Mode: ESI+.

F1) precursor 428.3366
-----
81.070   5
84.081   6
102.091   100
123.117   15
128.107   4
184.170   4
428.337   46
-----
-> Ion formula C24H46NO5+; adduct and structure open. Eluted at 4.2 min.

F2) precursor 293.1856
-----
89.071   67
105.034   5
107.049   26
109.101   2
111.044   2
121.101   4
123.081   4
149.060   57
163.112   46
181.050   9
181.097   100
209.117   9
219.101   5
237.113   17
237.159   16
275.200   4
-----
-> Fragments: 181.097 C9H13N2O2+, 163.112 C11H15O+, 149.060 C9H9O2+, 89.071 C3H9N2O+. C16H25N2O3+; most likely C16H24N2O3 as [M+H]+. No structure assigned. Eluted at 4.2 min.
Ranked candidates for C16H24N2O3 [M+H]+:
CCC(=O)NNC(=O)CCc1ccc(O)c(C(C)(C)C)c1 (in silico): 19%
none of these: 81%

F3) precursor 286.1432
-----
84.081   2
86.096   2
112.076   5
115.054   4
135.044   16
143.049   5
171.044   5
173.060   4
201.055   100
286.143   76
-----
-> Piperine, C17H19NO3, [M+H]+, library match (level 2). SMILES O=C(C=CC=Cc1ccc2c(c1)OCO2)N1CCCCC1. Eluted at 4.3 min.

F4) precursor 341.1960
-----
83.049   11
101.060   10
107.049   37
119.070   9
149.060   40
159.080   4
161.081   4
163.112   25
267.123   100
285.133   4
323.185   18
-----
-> Ion formula C18H29O6+; adduct and structure open. Class: Benzene and substituted derivatives. Eluted at 4.3 min.

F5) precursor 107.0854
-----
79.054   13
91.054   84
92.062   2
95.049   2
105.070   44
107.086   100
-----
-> Ion formula C8H11+; adduct and structure open. Eluted at 4.5 min.

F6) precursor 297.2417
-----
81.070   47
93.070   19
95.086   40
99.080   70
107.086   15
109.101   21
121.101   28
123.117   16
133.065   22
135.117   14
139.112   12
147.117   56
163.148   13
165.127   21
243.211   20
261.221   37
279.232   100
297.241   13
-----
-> Ion formula C18H33O3+; adduct and structure open. Eluted at 4.5 min.

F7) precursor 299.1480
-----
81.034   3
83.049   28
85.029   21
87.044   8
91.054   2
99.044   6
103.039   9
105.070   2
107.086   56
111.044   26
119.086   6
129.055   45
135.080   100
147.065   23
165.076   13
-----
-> Assigned ions: 147.065 C6H11O4+, 135.080 C9H11O+, 129.055 C6H9O3+, 111.044 C6H7O2+, 107.086 C8H11+, 83.049 C5H7O+. C15H23O6+; most likely C15H22O6 as [M+H]+. No structure assigned. Eluted at 4.6 min.
Ranked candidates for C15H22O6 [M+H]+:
Cc1ccc(C2OCC(O)C(C(O)C(O)CO)O2)cc1C: 11%
Cc1ccc(C2OC(CO)C(O)C(C(O)CO)O2)cc1C: 8%
Cc1ccc(C2OCC(O)C(C(O)C(O)CO)O2)c(C)c1: 6%
none of these: 75%

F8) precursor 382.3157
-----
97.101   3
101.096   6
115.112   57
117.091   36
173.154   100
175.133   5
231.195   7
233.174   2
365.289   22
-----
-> Peaks explained: 173.154 C10H21O2+, 117.091 C6H13O2+, 115.112 C7H15O+. C19H44NO6+; most likely C19H40O6 as [M+NH4]+. No structure assigned. Eluted at 4.6 min.
Ranked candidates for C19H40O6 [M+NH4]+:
5,8,11,14-tetramethyl-4,7,10,13,16-pentaoxaicosan-2-ol, CCCCOCC(C)OCC(C)OCC(C)OCC(C)OCC(C)O: 47%
CCCCOC(C)COC(C)COC(C)COC(C)COC(C)CO: 11%
CC(C)COC(C)COC(C)COC(C)COC(C)COC(C)CO: 9%
none of these: 33%

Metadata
Organism: Homo sapiens
Mass spectrometer: Q Exactive
Preparation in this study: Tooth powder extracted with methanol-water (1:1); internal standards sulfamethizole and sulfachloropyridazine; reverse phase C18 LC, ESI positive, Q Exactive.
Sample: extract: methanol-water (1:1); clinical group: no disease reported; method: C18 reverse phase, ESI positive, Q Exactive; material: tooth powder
Title: phase2 1000 teeth
Tags: Teeth, Stains
Accession: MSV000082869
